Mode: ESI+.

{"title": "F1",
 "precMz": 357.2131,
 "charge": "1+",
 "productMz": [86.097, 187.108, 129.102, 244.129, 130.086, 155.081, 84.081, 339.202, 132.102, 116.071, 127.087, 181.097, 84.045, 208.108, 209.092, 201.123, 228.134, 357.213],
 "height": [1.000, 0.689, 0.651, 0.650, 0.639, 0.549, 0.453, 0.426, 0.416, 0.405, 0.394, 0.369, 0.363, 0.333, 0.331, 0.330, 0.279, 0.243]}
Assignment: Assigned ions: 244.129 C10H18N3O4+, 187.108 C8H15N2O3+, 129.102 C6H13N2O+, 86.097 C5H12N+. C16H29N4O5+; most likely C16H28N4O5 as [M+H]+. No structure assigned. Observed at 140 s.
Candidates for C16H28N4O5 [M+H]+, with the chance of each: Gln-Pro-Ile, CCC(C)C(NC(=O)C1CCCN1C(=O)C(N)CCC(N)=O)C(=O)O, p=10% | none of these, p=90%

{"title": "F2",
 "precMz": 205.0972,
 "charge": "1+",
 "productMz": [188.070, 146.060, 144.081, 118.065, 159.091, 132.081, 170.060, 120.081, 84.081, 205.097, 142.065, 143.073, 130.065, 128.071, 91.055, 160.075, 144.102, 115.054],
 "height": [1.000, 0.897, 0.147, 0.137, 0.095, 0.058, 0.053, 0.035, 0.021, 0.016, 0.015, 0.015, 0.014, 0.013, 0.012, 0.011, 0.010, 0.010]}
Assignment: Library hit: Tryptophan; C11H12N2O2; [M+H]+; NC(Cc1c[nH]c2ccccc12)C(=O)O. The spectrum does not separate it from O=C(O)CNCc1c[nH]c2ccccc12. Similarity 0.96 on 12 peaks. Observed at 124 s.

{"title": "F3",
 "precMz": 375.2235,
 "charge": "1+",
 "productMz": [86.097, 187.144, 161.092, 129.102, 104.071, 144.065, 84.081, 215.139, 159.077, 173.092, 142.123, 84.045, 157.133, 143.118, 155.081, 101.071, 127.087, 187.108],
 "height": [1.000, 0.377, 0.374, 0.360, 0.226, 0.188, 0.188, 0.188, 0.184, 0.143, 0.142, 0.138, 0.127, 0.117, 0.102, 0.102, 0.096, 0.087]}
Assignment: Main product ions: 187.144 C9H19N2O2+, 161.092 C6H13N2O3+, 86.097 C5H12N+. C16H31N4O6+; most likely C16H30N4O6 as [M+H]+. No structure assigned. Observed at 137 s.

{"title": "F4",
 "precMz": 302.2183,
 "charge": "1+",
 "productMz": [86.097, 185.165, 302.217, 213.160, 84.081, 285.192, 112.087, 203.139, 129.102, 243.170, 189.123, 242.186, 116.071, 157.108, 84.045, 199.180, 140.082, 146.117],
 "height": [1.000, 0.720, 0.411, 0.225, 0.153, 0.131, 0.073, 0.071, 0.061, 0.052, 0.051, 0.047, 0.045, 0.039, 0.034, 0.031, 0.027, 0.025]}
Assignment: Fragment formulas: 285.192 C13H25N4O3+, 213.160 C11H21N2O2+, 185.165 C10H21N2O+, 112.087 C5H10N3+, 86.097 C5H12N+, 84.081 C5H10N+. C13H28N5O3+; most likely C13H27N5O3 as [M+H]+. No structure assigned. Observed at 119 s.

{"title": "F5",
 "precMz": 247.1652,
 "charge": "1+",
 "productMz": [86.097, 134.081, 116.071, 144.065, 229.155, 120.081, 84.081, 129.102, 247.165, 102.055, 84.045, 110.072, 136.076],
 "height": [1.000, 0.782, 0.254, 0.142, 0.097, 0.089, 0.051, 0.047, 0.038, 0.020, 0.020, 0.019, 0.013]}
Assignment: Level 3: related to the [M+H]+ ion of Leu-Glu, CC(C)CC(N)C(=O)NC(CCC(=O)O)C(=O)O, with +H2 -O (-13.9793 Da). Formula C11H22N2O4, [M+H]+. Most simply a carbonyl reduced to CH2, position undetermined. Treat the relationship as a lead only. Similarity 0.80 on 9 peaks. Observed at 130 s.

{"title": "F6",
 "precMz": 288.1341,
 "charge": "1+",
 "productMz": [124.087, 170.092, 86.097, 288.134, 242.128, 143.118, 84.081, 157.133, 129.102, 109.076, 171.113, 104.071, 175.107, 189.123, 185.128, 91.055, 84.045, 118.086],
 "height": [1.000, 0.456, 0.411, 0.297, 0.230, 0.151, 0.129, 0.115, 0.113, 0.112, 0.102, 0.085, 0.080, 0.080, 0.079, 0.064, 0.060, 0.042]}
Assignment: Main product ions: 170.092 C7H12N3O2+, 124.087 C6H10N3+. Composition C15H18N3O3+; not identified further. Observed at 141 s.

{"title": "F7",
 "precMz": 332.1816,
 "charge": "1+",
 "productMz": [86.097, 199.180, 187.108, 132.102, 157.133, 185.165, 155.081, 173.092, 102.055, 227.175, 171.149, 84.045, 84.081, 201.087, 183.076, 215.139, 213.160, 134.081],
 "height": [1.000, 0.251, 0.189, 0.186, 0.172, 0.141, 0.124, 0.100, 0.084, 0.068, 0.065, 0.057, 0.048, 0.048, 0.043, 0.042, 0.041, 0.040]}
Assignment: Assigned ions: 199.180 C11H23N2O+, 86.097 C5H12N+. C14H26N3O6+; most likely C14H25N3O6 as [M+H]+. No structure assigned. Observed at 139 s.

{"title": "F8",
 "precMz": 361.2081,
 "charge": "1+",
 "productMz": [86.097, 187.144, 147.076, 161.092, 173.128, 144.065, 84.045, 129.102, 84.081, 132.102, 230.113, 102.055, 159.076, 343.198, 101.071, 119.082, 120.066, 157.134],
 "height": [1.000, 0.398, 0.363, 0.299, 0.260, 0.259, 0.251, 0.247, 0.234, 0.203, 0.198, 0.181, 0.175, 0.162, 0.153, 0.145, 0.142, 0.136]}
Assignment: C15H29N4O6+; most likely C15H28N4O6 as [M+H]+. No structure assigned. Observed at 128 s.

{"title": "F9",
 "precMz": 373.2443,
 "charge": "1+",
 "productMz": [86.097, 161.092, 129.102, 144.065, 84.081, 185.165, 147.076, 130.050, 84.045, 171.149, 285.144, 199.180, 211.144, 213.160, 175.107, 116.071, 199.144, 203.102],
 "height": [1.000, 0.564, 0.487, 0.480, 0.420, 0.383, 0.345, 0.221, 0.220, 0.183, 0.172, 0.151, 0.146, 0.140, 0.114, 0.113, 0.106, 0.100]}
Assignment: C17H33N4O5+; most likely C17H32N4O5 as [M+H]+. No structure assigned. Observed at 142 s.

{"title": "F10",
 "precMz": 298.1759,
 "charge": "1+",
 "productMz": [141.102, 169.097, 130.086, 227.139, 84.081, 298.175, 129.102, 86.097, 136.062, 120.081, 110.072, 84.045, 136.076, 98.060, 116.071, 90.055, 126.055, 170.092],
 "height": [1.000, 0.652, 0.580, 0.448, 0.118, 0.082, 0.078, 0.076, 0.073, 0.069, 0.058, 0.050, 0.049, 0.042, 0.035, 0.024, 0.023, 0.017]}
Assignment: C14H24N3O4+; most likely C14H23N3O4 as [M+H]+. No structure assigned. Observed at 125 s.

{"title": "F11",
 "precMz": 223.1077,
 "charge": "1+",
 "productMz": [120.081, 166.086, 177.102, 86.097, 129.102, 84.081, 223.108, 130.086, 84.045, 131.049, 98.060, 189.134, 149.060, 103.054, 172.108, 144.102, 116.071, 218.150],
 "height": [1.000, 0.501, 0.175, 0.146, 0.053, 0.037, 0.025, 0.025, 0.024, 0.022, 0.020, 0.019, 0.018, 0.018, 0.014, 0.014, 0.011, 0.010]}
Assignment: Losses: CH2O2 (formic acid (or H2O + CO)) to 177.102. Marker ions: 120.081 phenylalanine immonium. Level 2: Glycyl-L-phenylalanine | C11H14N2O3 | [M+H]+ | NCC(=O)NC(Cc1ccccc1)C(=O)O. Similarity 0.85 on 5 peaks. Observed at 129 s.

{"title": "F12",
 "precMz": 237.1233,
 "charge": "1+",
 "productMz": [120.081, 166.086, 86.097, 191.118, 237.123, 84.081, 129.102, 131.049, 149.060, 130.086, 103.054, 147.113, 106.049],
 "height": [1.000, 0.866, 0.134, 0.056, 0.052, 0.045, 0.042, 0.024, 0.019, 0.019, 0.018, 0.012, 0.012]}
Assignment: C12H17N2O3+; most likely C12H16N2O3 as [M+H]+. No structure assigned. Observed at 129 s.
Candidates for C12H16N2O3 [M+H]+, with the chance of each: Ala-phe, CC(N)C(=O)NC(Cc1ccccc1)C(=O)O, p=31% | none of these, p=69%

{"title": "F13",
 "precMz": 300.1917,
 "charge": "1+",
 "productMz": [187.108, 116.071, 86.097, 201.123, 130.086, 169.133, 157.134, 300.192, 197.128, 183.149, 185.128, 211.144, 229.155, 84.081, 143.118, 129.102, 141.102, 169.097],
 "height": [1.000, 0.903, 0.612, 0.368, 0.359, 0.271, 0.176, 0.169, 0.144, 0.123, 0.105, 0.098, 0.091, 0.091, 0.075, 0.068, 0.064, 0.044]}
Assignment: C14H26N3O4+; most likely C14H25N3O4 as [M+H]+. No structure assigned. Observed at 128 s.

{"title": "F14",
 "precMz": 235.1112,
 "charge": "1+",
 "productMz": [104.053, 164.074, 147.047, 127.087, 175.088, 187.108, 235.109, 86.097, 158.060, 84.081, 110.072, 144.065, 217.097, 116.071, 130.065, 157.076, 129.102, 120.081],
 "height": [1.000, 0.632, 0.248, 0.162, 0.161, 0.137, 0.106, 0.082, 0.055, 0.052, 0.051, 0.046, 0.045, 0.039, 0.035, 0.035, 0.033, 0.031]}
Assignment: Peaks explained: 164.074 C6H14NO2S+, 104.053 C4H10NS+. C9H19N2O3S+; most likely C9H18N2O3S as [M+H]+. No structure assigned. Class: Carboxylic acids and derivatives. Observed at 123 s.
Candidates for C9H18N2O3S [M+H]+, with the chance of each: COC(=O)C(CCSC)NC(=O)C(C)N (in silico), p=12% | none of these, p=88%

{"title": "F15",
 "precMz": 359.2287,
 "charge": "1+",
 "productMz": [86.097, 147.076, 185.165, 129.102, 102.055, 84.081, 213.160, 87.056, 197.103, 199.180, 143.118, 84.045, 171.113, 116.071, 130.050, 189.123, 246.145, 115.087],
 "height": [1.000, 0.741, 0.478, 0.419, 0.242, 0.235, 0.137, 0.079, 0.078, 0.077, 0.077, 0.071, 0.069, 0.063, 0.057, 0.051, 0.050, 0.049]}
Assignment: Main product ions: 185.165 C10H21N2O+, 147.076 C5H11N2O3+, 129.102 C6H13N2O+, 86.097 C5H12N+. C16H31N4O5+; most likely C16H30N4O5 as [M+H]+. No structure assigned. Observed at 132 s.

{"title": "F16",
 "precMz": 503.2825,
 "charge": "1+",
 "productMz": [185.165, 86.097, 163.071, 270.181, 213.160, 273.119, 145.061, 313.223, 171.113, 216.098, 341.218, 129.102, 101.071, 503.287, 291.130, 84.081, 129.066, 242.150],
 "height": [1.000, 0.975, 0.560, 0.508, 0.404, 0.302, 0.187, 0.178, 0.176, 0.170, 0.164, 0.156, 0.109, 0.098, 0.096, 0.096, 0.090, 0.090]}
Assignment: Fragments: 273.119 C10H17N4O5+, 270.181 C13H24N3O3+, 213.160 C11H21N2O2+, 185.165 C10H21N2O+, 163.071 C5H11N2O4+, 86.097 C5H12N+. C21H39N6O8+; most likely C21H38N6O8 as [M+H]+. No structure assigned. Observed at 122 s.

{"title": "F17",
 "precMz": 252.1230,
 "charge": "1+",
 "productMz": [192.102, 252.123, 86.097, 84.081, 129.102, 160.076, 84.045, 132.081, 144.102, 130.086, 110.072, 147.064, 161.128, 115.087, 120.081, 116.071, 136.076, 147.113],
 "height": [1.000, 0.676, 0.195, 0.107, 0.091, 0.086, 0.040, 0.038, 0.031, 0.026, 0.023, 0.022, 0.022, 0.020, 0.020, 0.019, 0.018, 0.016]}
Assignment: Assigned ions: 192.102 C11H14NO2+, 86.097 C5H12N+, 84.081 C5H10N+. C13H18NO4+; most likely C13H17NO4 as [M+H]+. No structure assigned. Observed at 121 s.

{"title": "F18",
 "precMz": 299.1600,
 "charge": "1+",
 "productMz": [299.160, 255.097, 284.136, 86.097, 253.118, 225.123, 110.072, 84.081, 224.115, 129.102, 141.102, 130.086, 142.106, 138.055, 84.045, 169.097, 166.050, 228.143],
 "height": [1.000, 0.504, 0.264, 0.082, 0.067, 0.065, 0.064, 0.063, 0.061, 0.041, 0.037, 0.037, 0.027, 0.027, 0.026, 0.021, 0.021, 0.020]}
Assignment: Tentative composition C14H23N2O5+. Another ion of the same compound would help confirm this. Observed at 120 s.

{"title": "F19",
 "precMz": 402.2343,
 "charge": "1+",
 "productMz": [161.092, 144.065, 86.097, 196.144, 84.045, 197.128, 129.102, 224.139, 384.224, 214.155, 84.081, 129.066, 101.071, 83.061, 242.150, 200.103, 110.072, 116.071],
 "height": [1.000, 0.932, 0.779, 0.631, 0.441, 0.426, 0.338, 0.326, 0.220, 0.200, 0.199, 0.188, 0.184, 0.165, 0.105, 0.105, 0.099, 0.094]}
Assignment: Level 3: related to the [M+H]+ ion of glutaminylleucyllysine, CC(C)CC(NC(=O)C(N)CCC(N)=O)C(=O)NC(CCCCN)C(=O)O, with +O -H2 (+13.9793 Da). Formula C17H31N5O6, [M+H]+. The scaffold is a hypothesis. Observed at 140 s.

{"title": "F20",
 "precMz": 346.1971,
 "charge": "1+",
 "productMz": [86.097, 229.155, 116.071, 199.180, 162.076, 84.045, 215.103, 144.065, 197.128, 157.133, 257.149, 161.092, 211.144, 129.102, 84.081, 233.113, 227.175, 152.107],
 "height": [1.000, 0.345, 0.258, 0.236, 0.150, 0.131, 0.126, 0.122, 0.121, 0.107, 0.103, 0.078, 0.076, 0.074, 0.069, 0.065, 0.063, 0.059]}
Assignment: Fragment formulas: 229.155 C11H21N2O3+, 199.180 C11H23N2O+, 116.071 C5H10NO2+, 86.097 C5H12N+. C15H28N3O6+; most likely C15H27N3O6 as [M+H]+. No structure assigned. Observed at 142 s.

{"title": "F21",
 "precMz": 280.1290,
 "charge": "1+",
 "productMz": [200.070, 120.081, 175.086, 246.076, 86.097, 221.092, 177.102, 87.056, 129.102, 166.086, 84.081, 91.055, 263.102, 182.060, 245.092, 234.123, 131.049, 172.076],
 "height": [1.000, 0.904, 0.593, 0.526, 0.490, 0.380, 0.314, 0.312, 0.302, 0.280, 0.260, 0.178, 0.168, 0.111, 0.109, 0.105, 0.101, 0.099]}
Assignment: [M+H]+ of asparaginyl-phenylalanine (C13H17N3O4); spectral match. NC(=O)CC(N)C(=O)NC(Cc1ccccc1)C(=O)O. Observed at 126 s.

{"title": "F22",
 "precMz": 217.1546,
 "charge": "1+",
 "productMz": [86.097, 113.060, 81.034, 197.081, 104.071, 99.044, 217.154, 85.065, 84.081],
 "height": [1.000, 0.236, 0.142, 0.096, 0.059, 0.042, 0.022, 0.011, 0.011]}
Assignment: C10H21N2O3+; most likely C10H20N2O3 as [M+H]+. No structure assigned. Class: Carboxylic acids and derivatives. Observed at 121 s.

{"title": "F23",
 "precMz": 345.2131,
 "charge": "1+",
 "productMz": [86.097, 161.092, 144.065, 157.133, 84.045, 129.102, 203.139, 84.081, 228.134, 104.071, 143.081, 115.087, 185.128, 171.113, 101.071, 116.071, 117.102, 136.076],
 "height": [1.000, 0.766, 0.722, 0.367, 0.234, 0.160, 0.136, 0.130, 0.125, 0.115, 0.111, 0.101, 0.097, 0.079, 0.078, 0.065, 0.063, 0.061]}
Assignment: Peaks explained: 161.092 C6H13N2O3+, 157.133 C8H17N2O+, 144.065 C6H10NO3+, 129.102 C6H13N2O+, 86.097 C5H12N+, 84.045 C4H6NO+. C15H29N4O5+; most likely C15H28N4O5 as [M+H]+. No structure assigned. Observed at 143 s.

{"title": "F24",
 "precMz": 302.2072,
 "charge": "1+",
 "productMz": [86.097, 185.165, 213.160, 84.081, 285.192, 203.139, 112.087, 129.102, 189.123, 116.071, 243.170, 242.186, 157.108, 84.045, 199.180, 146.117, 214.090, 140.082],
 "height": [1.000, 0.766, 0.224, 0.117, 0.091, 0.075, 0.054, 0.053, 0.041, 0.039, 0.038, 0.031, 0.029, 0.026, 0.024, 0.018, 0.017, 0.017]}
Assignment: Fragments: 213.160 C11H21N2O2+, 203.139 C9H19N2O3+, 185.165 C10H21N2O+, 112.087 C5H10N3+, 86.097 C5H12N+, 84.081 C5H10N+. C14H28N3O4+; most likely C14H27N3O4 as [M+H]+. No structure assigned. Class: Polypeptides. Observed at 119 s.

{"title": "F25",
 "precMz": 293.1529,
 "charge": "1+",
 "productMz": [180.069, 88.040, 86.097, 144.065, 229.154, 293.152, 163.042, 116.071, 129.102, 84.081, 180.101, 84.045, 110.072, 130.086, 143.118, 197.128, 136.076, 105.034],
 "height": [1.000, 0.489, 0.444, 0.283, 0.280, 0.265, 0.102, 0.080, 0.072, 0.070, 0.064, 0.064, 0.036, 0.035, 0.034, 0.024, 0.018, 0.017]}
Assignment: C12H25N2O4S+; most likely C12H24N2O4S as [M+H]+. No structure assigned. Observed at 131 s.

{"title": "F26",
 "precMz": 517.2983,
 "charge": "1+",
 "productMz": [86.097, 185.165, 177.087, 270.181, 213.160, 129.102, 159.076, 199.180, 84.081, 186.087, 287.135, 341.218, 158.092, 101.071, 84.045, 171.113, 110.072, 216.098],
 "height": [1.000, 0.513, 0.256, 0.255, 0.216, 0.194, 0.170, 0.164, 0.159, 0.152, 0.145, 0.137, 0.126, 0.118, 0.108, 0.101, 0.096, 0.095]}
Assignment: C22H41N6O8+; most likely C22H40N6O8 as [M+H]+. No structure assigned. Class: Carboxylic acids and derivatives. Observed at 144 s.

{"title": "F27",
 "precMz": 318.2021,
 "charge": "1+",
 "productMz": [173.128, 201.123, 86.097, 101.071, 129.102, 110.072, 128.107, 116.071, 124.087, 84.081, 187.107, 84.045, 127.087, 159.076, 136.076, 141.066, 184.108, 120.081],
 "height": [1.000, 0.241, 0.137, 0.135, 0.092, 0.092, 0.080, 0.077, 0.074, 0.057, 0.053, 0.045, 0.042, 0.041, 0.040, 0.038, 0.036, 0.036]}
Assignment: C14H28N3O5+; most likely C14H27N3O5 as [M+H]+. No structure assigned. Observed at 126 s.

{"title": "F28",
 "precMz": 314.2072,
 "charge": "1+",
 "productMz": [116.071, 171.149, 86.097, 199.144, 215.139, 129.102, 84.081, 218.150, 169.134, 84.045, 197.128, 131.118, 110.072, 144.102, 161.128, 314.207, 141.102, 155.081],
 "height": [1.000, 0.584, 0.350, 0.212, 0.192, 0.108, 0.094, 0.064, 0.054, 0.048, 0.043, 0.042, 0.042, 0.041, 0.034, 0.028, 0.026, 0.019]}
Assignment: Fragment formulas: 171.149 C9H19N2O+, 116.071 C5H10NO2+. C15H28N3O4+; most likely C15H27N3O4 as [M+H]+. No structure assigned. Observed at 134 s.
Candidates for C15H27N3O4 [M+H]+, with the chance of each: Val-Val-Pro, CC(C)C(N)C(=O)NC(C(=O)N1CCCC1C(=O)O)C(C)C, p=30% | Val-Pro-Val, CC(C)C(N)C(=O)N1CCCC1C(=O)NC(C(=O)O)C(C)C, p=4% | none of these, p=66%

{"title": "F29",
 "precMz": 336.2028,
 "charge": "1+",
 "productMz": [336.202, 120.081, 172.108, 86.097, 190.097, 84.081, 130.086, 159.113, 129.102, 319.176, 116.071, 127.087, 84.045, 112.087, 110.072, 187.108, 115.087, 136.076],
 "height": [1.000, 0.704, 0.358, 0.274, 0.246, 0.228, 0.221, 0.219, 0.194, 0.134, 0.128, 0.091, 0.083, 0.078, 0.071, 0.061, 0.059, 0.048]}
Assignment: C16H26N5O3+; most likely C16H25N5O3 as [M+H]+. No structure assigned. Class: Carboxylic acids and derivatives. Observed at 127 s.

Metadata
Source given for the study: environmental samples
Mass spectrometer: Q Exactive
Sample: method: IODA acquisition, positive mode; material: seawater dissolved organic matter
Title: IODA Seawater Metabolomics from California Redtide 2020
